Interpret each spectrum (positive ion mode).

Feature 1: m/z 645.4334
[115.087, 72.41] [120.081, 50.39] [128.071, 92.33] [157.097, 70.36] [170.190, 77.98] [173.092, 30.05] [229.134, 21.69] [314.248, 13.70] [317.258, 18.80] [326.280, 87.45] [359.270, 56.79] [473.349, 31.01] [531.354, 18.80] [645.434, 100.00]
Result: Ion C34H57N6O6+, likely [M+H]+ of C34H56N6O6; structure open. Class: Carboxylic acids and derivatives. Estimated probability 0.99. Retention time: 8.3 min.
Peak formulas, by exact mass: m/z 645.434 C34H57N6O6+ precursor; m/z 531.354 C29H47N4O5+; m/z 473.349 C27H45N4O3+; m/z 359.270 C22H35N2O2+; m/z 326.280 C18H36N3O2+; m/z 317.258 C20H33N2O+; m/z 314.248 C21H32NO+; m/z 229.134 C14H17N2O+; m/z 173.092 C7H13N2O3+; m/z 170.190 C11H24N+; m/z 157.097 C7H13N2O2+; m/z 128.071 C6H10NO2+; m/z 120.081 C8H10N+; m/z 115.087 C5H11N2O+

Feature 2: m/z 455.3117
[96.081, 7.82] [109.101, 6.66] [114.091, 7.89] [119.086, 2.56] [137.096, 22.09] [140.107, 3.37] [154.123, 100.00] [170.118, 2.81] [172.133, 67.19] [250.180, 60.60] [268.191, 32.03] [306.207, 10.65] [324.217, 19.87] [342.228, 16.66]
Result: The ion is C24H43N2O6+. Estimated probability 0.91. Retention time: 7.5 min.
Peak formulas, by exact mass: m/z 342.228 C18H32NO5+; m/z 324.217 C18H30NO4+; m/z 306.207 C18H28NO3+; m/z 268.191 C15H26NO3+; m/z 250.180 C15H24NO2+; m/z 172.133 C9H18NO2+; m/z 154.123 C9H16NO+; m/z 137.096 C9H13O+; m/z 114.091 C6H12NO+; m/z 109.101 C8H13+; m/z 96.081 C6H10N+

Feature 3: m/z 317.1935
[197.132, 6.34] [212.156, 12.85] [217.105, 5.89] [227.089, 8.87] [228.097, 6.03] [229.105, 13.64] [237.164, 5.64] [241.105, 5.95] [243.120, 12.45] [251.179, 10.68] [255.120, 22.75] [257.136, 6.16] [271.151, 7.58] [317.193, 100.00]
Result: The ion is best explained as C20H29OS+. Retention time: 10.6 min.
Peak formulas, by exact mass: m/z 317.193 C20H29OS+ precursor; m/z 271.151 C18H23S+; m/z 257.136 C17H21S+; m/z 255.120 C17H19S+; m/z 251.179 C19H23+; m/z 243.120 C16H19S+; m/z 237.164 C18H21+; m/z 229.105 C15H17S+; m/z 228.097 C15H16S+•; m/z 217.105 C14H17S+; m/z 212.156 C16H20+•; m/z 197.132 C15H17+

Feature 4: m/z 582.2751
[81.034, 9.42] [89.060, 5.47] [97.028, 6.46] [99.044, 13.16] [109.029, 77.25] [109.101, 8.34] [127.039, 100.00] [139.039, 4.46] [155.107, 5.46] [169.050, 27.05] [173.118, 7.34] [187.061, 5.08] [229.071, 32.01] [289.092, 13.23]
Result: Ion C25H44NO14+, likely [M+NH4]+ of C25H40O14; structure open. Estimated probability 0.98. Retention time: 7.0 min.
Peak formulas, by exact mass: m/z 289.092 C12H17O8+; m/z 229.071 C10H13O6+; m/z 187.061 C8H11O5+; m/z 173.118 C9H17O3+; m/z 169.050 C8H9O4+; m/z 155.107 C9H15O2+; m/z 139.039 C7H7O3+; m/z 127.039 C6H7O3+; m/z 109.101 C8H13+; m/z 109.029 C6H5O2+; m/z 99.044 C5H7O2+; m/z 97.028 C5H5O2+; m/z 89.060 C4H9O2+; m/z 81.034 C5H5O+

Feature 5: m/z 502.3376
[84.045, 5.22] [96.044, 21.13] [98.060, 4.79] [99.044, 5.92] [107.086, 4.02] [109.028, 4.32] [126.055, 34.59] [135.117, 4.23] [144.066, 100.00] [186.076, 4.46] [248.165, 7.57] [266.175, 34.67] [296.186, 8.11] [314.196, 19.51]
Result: The ion is C26H48NO8+. Estimated probability 0.99. Retention time: 9.6 min.
Peak formulas, by exact mass: m/z 314.196 C16H28NO5+; m/z 296.186 C16H26NO4+; m/z 266.175 C15H24NO3+; m/z 248.165 C15H22NO2+; m/z 186.076 C8H12NO4+; m/z 144.066 C6H10NO3+; m/z 135.117 C10H15+; m/z 126.055 C6H8NO2+; m/z 109.028 C6H5O2+; m/z 107.086 C8H11+; m/z 99.044 C5H7O2+; m/z 98.060 C5H8NO+; m/z 96.044 C5H6NO+; m/z 84.045 C4H6NO+

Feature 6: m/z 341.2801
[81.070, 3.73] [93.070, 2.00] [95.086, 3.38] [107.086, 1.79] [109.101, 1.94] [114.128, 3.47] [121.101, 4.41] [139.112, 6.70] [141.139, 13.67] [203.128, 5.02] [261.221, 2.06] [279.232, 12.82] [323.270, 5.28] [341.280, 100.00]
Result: C19H37N2O3+ fits the precursor and fragments; [M+H]+ of C19H36N2O3. Structure not assigned. Retention time: 7.9 min.
Peak formulas, by exact mass: m/z 341.280 C19H37N2O3+ precursor; m/z 323.270 C19H35N2O2+; m/z 279.232 C18H31O2+; m/z 261.221 C18H29O+; m/z 141.139 C8H17N2+; m/z 139.112 C9H15O+; m/z 121.101 C9H13+; m/z 114.128 C7H16N+; m/z 109.101 C8H13+; m/z 107.086 C8H11+; m/z 95.086 C7H11+; m/z 93.070 C7H9+; m/z 81.070 C6H9+

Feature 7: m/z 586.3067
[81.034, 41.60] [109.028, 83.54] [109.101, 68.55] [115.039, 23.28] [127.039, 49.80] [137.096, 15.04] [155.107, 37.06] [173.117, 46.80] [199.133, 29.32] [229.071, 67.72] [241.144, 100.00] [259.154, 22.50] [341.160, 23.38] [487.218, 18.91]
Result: Ion C25H48NO14+, likely [M+NH4]+ of C25H44O14; structure open. Estimated probability 0.97. Retention time: 7.3 min.
Peak formulas, by exact mass: m/z 487.218 C23H35O11+; m/z 259.154 C13H23O5+; m/z 241.144 C13H21O4+; m/z 229.071 C10H13O6+; m/z 199.133 C11H19O3+; m/z 173.117 C9H17O3+; m/z 155.107 C9H15O2+; m/z 137.096 C9H13O+; m/z 127.039 C6H7O3+; m/z 115.039 C5H7O3+; m/z 109.101 C8H13+; m/z 109.028 C6H5O2+; m/z 81.034 C5H5O+

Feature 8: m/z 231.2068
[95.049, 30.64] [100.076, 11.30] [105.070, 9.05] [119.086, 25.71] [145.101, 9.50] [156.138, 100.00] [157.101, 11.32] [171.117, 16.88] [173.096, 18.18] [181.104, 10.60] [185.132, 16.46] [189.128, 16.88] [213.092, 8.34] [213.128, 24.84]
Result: Ion C12H27N2O2+, likely [M+H]+ of C12H26N2O2; structure open. Estimated probability 0.94. Retention time: 7.7 min.
Peak formulas, by exact mass: m/z 156.138 C9H18NO+; m/z 119.086 C9H11+; m/z 105.070 C8H9+; m/z 100.076 C5H10NO+; m/z 95.049 C6H7O+

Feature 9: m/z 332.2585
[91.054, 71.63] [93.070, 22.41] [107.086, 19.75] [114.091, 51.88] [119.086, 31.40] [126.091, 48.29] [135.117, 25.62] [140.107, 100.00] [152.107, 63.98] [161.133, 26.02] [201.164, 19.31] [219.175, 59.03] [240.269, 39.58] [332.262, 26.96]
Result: Ion C21H34NO2+, likely [M+H]+ of C21H33NO2; structure open. Estimated probability 0.84. Retention time: 10.4 min.
Peak formulas, by exact mass: m/z 332.262 C21H34NO2+ precursor; m/z 219.175 C15H23O+; m/z 201.164 C15H21+; m/z 161.133 C12H17+; m/z 152.107 C9H14NO+; m/z 140.107 C8H14NO+; m/z 135.117 C10H15+; m/z 126.091 C7H12NO+; m/z 119.086 C9H11+; m/z 114.091 C6H12NO+; m/z 107.086 C8H11+; m/z 93.070 C7H9+; m/z 91.054 C7H7+

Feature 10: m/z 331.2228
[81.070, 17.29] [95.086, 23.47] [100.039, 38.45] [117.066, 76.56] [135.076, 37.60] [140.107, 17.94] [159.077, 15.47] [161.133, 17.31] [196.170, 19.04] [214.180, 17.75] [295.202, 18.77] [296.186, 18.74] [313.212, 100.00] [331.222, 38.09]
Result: Ion C16H31N2O5+, likely [M+H]+ of C16H30N2O5; structure open. Class: Carboxylic acids and derivatives. Estimated probability 0.90. Retention time: 6.8 min.
Peak formulas, by exact mass: m/z 331.222 C16H31N2O5+ precursor; m/z 313.212 C16H29N2O4+; m/z 296.186 C16H26NO4+; m/z 295.202 C16H27N2O3+; m/z 214.180 C12H24NO2+; m/z 196.170 C12H22NO+; m/z 161.133 C12H17+; m/z 159.077 C6H11N2O3+; m/z 140.107 C8H14NO+; m/z 135.076 C4H11N2O3+; m/z 117.066 C4H9N2O2+; m/z 100.039 C4H6NO2+; m/z 95.086 C7H11+; m/z 81.070 C6H9+

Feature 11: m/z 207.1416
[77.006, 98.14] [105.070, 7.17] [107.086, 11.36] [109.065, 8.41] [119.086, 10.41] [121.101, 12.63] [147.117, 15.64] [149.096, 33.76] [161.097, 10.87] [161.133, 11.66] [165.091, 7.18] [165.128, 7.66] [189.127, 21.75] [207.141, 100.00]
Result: The ion is C10H23O2S+. This ion alone may not settle the call. Estimated probability 0.96. Retention time: 7.4 min.
Peak formulas, by exact mass: m/z 207.141 C10H23O2S+ precursor; m/z 121.101 C9H13+; m/z 107.086 C8H11+; m/z 77.006 C2H5OS+

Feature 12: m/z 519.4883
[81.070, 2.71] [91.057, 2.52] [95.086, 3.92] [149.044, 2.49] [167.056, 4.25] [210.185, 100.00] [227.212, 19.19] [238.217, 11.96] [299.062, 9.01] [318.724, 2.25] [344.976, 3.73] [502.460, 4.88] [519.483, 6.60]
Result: The ion is C33H63N2O2+. Estimated probability 0.97. Retention time: 12.8 min.
Peak formulas, by exact mass: m/z 519.483 C33H63N2O2+ precursor; m/z 238.217 C15H28NO+; m/z 227.212 C13H27N2O+; m/z 210.185 C13H24NO+

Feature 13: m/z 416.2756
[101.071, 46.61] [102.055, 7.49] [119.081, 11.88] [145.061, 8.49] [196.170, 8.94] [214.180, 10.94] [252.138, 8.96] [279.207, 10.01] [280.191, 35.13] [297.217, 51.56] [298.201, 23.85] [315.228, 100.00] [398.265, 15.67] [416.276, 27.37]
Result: Ion C20H38N3O6+, likely [M+H]+ of C20H37N3O6; structure open. Estimated probability 0.87. Retention time: 6.5 min.
Peak formulas, by exact mass: m/z 416.276 C20H38N3O6+ precursor; m/z 398.265 C20H36N3O5+; m/z 315.228 C16H31N2O4+; m/z 298.201 C16H28NO4+; m/z 297.217 C16H29N2O3+; m/z 280.191 C16H26NO3+; m/z 279.207 C16H27N2O2+; m/z 214.180 C12H24NO2+; m/z 196.170 C12H22NO+; m/z 145.061 C5H9N2O3+; m/z 119.081 C4H11N2O2+; m/z 102.055 C4H8NO2+; m/z 101.071 C4H9N2O+

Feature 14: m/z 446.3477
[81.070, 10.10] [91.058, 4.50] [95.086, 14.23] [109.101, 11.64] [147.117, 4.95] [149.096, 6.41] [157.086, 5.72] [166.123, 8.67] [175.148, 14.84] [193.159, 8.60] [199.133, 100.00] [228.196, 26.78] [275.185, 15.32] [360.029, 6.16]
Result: The ion is C24H48NO6+. Estimated probability 0.96. Retention time: 11.3 min.
Peak formulas, by exact mass: m/z 275.185 C14H27O5+; m/z 228.196 C13H26NO2+; m/z 199.133 C11H19O3+; m/z 193.159 C13H21O+; m/z 175.148 C13H19+; m/z 166.123 C10H16NO+; m/z 157.086 C8H13O3+; m/z 149.096 C10H13O+; m/z 147.117 C11H15+; m/z 109.101 C8H13+; m/z 95.086 C7H11+; m/z 81.070 C6H9+

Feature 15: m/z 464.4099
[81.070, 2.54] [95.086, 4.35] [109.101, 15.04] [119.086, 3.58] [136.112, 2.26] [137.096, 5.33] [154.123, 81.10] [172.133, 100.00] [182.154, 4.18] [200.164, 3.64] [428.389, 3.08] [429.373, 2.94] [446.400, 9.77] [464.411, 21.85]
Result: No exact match. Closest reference: FA 20:1 amide of gamma-aminobutyric acid ([M+H]+ 396.3472), shifted by +68.0626 (+C5H8). So [M+H]+ of C29H53NO3. The formula is firmer than the structure. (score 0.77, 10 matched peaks). Retention time: 12.0 min.
Peak formulas, by exact mass: m/z 464.411 C29H54NO3+ precursor; m/z 172.133 C9H18NO2+; m/z 154.123 C9H16NO+; m/z 109.101 C8H13+; m/z 95.086 C7H11+; m/z 81.070 C6H9+

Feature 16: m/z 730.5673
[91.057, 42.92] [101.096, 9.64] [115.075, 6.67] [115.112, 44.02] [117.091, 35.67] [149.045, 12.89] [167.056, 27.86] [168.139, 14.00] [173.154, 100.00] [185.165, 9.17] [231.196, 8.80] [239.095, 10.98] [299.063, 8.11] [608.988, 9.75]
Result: Ion C37H80NO12+, likely [M+NH4]+ of C37H76O12; structure open. Class: Organooxygen compounds. Estimated probability 0.91. Retention time: 11.2 min.
Possible structures for C37H76O12 [M+NH4]+ (probability): CCCCOCC(C)OCC(C)OCC(C)OCC(C)OCC(C)OCC(C)OCC(C)OCC(C)OCC(C)OCC(C)OCC(C)O: 0.16; CCCCOC(C)COC(C)COC(C)COC(C)COC(C)COC(C)COC(C)COC(C)COC(C)COC(C)COC(C)CO: 0.09; none of these: 0.75
Peak formulas, by exact mass: m/z 231.196 C13H27O3+; m/z 173.154 C10H21O2+; m/z 168.139 C10H18NO+; m/z 167.056 C5H11O6+; m/z 149.045 C5H9O5+; m/z 117.091 C6H13O2+; m/z 115.112 C7H15O+; m/z 115.075 C6H11O2+; m/z 101.096 C6H13O+

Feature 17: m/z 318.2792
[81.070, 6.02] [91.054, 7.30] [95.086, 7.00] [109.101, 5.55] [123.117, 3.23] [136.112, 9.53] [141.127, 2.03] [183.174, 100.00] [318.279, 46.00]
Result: The ion is C21H36NO+. Estimated probability 0.97. Retention time: 9.0 min.
Peak formulas, by exact mass: m/z 318.279 C21H36NO+ precursor; m/z 183.174 C12H23O+; m/z 136.112 C9H14N+; m/z 109.101 C8H13+; m/z 95.086 C7H11+; m/z 91.054 C7H7+; m/z 81.070 C6H9+

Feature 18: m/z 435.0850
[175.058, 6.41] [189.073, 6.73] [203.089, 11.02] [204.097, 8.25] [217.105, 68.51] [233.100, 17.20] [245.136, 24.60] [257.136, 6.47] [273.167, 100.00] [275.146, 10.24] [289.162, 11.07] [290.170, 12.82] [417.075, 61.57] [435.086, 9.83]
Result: Unknown. Retention time: 9.1 min.

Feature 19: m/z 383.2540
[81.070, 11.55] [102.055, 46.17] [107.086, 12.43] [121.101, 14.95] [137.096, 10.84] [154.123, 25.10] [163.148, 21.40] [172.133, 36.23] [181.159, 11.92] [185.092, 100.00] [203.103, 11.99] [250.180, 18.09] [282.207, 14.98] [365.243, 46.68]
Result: The ion is C20H35N2O5+. Class: Carboxylic acids and derivatives. Estimated probability 0.97. Retention time: 8.5 min.
Peak formulas, by exact mass: m/z 365.243 C20H33N2O4+; m/z 282.207 C16H28NO3+; m/z 250.180 C15H24NO2+; m/z 203.103 C8H15N2O4+; m/z 185.092 C8H13N2O3+; m/z 181.159 C12H21O+; m/z 172.133 C9H18NO2+; m/z 163.148 C12H19+; m/z 154.123 C9H16NO+; m/z 137.096 C9H13O+; m/z 121.101 C9H13+; m/z 107.086 C8H11+; m/z 102.055 C4H8NO2+; m/z 81.070 C6H9+

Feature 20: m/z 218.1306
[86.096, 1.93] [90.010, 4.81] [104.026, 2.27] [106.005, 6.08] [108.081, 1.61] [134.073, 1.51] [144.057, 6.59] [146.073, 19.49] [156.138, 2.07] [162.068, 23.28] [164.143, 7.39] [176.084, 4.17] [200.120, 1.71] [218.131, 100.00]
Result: Ion C11H21ClNO+, likely [M+H]+ of C11H20ClNO; structure open. Estimated probability 0.98. Retention time: 9.5 min.
Possible structures for C11H20ClNO [M+H]+ (probability): CCCCN(C=C(Cl)C=O)CCCC (in silico): 0.17; none of these: 0.83
Peak formulas, by exact mass: m/z 218.131 C11H21ClNO+ precursor; m/z 200.120 C11H19ClN+; m/z 176.084 C8H15ClNO+; m/z 164.143 C11H18N+; m/z 162.068 C7H13ClNO+; m/z 156.138 C9H18NO+; m/z 146.073 C7H13ClN+; m/z 144.057 C7H11ClN+; m/z 134.073 C6H13ClN+; m/z 108.081 C7H10N+; m/z 106.005 C3H5ClNO+; m/z 104.026 C4H7ClN+; m/z 90.010 C3H5ClN+; m/z 86.096 C5H12N+

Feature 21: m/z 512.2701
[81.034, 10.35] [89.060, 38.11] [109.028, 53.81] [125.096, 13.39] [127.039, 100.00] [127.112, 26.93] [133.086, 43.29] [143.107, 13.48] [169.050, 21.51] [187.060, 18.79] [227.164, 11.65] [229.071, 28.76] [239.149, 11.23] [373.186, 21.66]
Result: Ion C22H42NO12+, likely [M+NH4]+ of C22H38O12; structure open. Class: Saccharolipids. Estimated probability 0.99. Retention time: 7.9 min.
Possible structures for C22H38O12 [M+NH4]+ (probability): CCCCCCCC(=O)OC1C(O)C(COC(C)=O)OC(OCC(O)C(O)CO)C1OC(C)=O (in silico): 0.08; CCCCCCCC(=O)OC1C(OCC(O)C(O)CO)OC(COC(C)=O)C(O)C1OC(C)=O (in silico): 0.04; CCCCCCCC(=O)OC1C(O)C(OCC(O)C(O)CO)OC(COC(C)=O)C1OC(C)=O (in silico): 0.03; none of these: 0.85
Peak formulas, by exact mass: m/z 239.149 C10H23O6+; m/z 229.071 C10H13O6+; m/z 227.164 C13H23O3+; m/z 187.060 C8H11O5+; m/z 169.050 C8H9O4+; m/z 143.107 C8H15O2+; m/z 133.086 C6H13O3+; m/z 127.112 C8H15O+; m/z 127.039 C6H7O3+; m/z 125.096 C8H13O+; m/z 109.028 C6H5O2+; m/z 89.060 C4H9O2+; m/z 81.034 C5H5O+

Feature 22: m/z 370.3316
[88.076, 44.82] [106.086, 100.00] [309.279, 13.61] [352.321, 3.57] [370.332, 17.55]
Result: Lipid FA 18:1 amide of diethanolamine (C22H43NO3, [M+H]+); chains and positions are not fixed. Estimated probability 0.92. Retention time: 11.1 min.
Peak formulas, by exact mass: m/z 370.332 C22H44NO3+ precursor; m/z 309.279 C20H37O2+; m/z 106.086 C4H12NO2+; m/z 88.076 C4H10NO+

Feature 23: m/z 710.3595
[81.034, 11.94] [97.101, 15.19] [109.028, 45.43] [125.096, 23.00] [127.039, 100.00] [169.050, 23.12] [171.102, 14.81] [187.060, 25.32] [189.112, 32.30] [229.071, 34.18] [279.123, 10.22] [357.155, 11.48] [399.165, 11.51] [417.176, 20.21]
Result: Ion C32H56NO16+, likely [M+NH4]+ of C32H52O16; structure open. Class: Saccharolipids. Estimated probability 0.99. Retention time: 8.3 min.
Peak formulas, by exact mass: m/z 417.176 C19H29O10+; m/z 399.165 C19H27O9+; m/z 357.155 C17H25O8+; m/z 279.123 C15H19O5+; m/z 229.071 C10H13O6+; m/z 189.112 C9H17O4+; m/z 187.060 C8H11O5+; m/z 171.102 C9H15O3+; m/z 169.050 C8H9O4+; m/z 127.039 C6H7O3+; m/z 125.096 C8H13O+; m/z 109.028 C6H5O2+; m/z 97.101 C7H13+; m/z 81.034 C5H5O+

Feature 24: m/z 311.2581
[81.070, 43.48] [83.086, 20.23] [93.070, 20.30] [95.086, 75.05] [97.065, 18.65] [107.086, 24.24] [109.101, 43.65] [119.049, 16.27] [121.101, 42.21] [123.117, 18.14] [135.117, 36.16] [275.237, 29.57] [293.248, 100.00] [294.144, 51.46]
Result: The ion is C19H35O3+. Estimated probability 1.00. Retention time: 10.8 min.
Peak formulas, by exact mass: m/z 293.248 C19H33O2+; m/z 275.237 C19H31O+; m/z 135.117 C10H15+; m/z 123.117 C9H15+; m/z 121.101 C9H13+; m/z 119.049 C8H7O+; m/z 109.101 C8H13+; m/z 107.086 C8H11+; m/z 97.065 C6H9O+; m/z 95.086 C7H11+; m/z 93.070 C7H9+; m/z 83.086 C6H11+; m/z 81.070 C6H9+

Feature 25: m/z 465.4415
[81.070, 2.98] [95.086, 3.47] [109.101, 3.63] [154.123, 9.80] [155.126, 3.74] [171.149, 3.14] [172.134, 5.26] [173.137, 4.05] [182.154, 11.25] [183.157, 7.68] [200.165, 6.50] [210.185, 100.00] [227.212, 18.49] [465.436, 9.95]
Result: The ion is C29H57N2O2+. Estimated probability 0.96. Retention time: 12.0 min.
Peak formulas, by exact mass: m/z 465.436 C29H57N2O2+ precursor; m/z 227.212 C13H27N2O+; m/z 210.185 C13H24NO+; m/z 200.165 C11H22NO2+; m/z 182.154 C11H20NO+; m/z 172.134 C9H18NO2+; m/z 154.123 C9H16NO+

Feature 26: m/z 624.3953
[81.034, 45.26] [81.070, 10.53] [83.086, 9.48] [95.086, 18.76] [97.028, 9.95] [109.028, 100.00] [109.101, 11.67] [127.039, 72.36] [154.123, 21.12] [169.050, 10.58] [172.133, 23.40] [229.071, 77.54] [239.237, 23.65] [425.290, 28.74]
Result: The ion is C30H58NO12+. Class: Saccharolipids. Estimated probability 1.00. Retention time: 11.1 min.
Peak formulas, by exact mass: m/z 239.237 C16H31O+; m/z 229.071 C10H13O6+; m/z 172.133 C9H18NO2+; m/z 169.050 C8H9O4+; m/z 154.123 C9H16NO+; m/z 127.039 C6H7O3+; m/z 109.101 C8H13+; m/z 109.028 C6H5O2+; m/z 97.028 C5H5O2+; m/z 95.086 C7H11+; m/z 83.086 C6H11+; m/z 81.070 C6H9+; m/z 81.034 C5H5O+

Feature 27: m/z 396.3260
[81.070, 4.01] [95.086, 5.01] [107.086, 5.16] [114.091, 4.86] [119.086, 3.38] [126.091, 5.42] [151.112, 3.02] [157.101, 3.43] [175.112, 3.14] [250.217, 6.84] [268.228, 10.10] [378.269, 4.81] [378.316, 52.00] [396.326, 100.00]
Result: The ion is C27H42NO+. Estimated probability 0.97. Retention time: 10.0 min.
Possible structures (probability): CC1CC(O)C2C(C)C3C(CC4C5CC=C6C=CCCC6(C)C5CCC43C)N2C1 as [M+H]+: 0.15; Rubijervine, CC1CCC2C(C)C3C(CC4C5CC=C6CC(O)CCC6(C)C5CC(O)C43C)N2C1 as [M+H-H2O]+: 0.04; none of these: 0.81
Peak formulas, by exact mass: m/z 396.326 C27H42NO+ precursor; m/z 378.316 C27H40N+; m/z 250.217 C16H28NO+; m/z 175.112 C12H15O+; m/z 157.101 C12H13+; m/z 151.112 C10H15O+; m/z 126.091 C7H12NO+; m/z 119.086 C9H11+; m/z 114.091 C6H12NO+; m/z 107.086 C8H11+; m/z 95.086 C7H11+; m/z 81.070 C6H9+

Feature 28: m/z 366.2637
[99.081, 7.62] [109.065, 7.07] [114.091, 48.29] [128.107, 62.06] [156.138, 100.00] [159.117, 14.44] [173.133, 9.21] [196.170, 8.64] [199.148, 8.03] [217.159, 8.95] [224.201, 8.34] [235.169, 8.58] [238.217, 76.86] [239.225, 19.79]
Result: Ion formula probably C21H36NO4+. Estimated probability 0.84. Retention time: 7.9 min.
Peak formulas, by exact mass: m/z 238.217 C15H28NO+; m/z 235.169 C15H23O2+; m/z 224.201 C14H26NO+; m/z 217.159 C15H21O+; m/z 199.148 C15H19+; m/z 196.170 C12H22NO+; m/z 173.133 C13H17+; m/z 159.117 C12H15+; m/z 156.138 C9H18NO+; m/z 128.107 C7H14NO+; m/z 114.091 C6H12NO+; m/z 109.065 C7H9O+; m/z 99.081 C6H11O+

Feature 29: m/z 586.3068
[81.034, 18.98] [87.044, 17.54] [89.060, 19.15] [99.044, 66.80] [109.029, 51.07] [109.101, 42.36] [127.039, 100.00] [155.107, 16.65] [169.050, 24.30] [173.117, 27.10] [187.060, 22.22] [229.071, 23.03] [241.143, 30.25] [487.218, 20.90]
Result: Ion C25H48NO14+, likely [M+NH4]+ of C25H44O14; structure open. Estimated probability 0.97. Retention time: 7.0 min.
Peak formulas, by exact mass: m/z 487.218 C23H35O11+; m/z 241.143 C13H21O4+; m/z 229.071 C10H13O6+; m/z 187.060 C8H11O5+; m/z 173.117 C9H17O3+; m/z 169.050 C8H9O4+; m/z 155.107 C9H15O2+; m/z 127.039 C6H7O3+; m/z 109.101 C8H13+; m/z 109.029 C6H5O2+; m/z 99.044 C5H7O2+; m/z 89.060 C4H9O2+; m/z 87.044 C4H7O2+; m/z 81.034 C5H5O+

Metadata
Source given for the study: environmental samples
Mass spectrometer: Q Exactive
Preparation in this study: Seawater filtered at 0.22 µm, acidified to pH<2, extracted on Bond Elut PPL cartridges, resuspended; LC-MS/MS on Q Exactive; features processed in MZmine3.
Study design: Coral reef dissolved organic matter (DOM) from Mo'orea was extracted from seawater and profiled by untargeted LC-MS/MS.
Material: seawater DOM (PPL extract)
Method: Q Exactive LC-MS/MS, PPL extract
Setting: coral reef, Mo'orea
Data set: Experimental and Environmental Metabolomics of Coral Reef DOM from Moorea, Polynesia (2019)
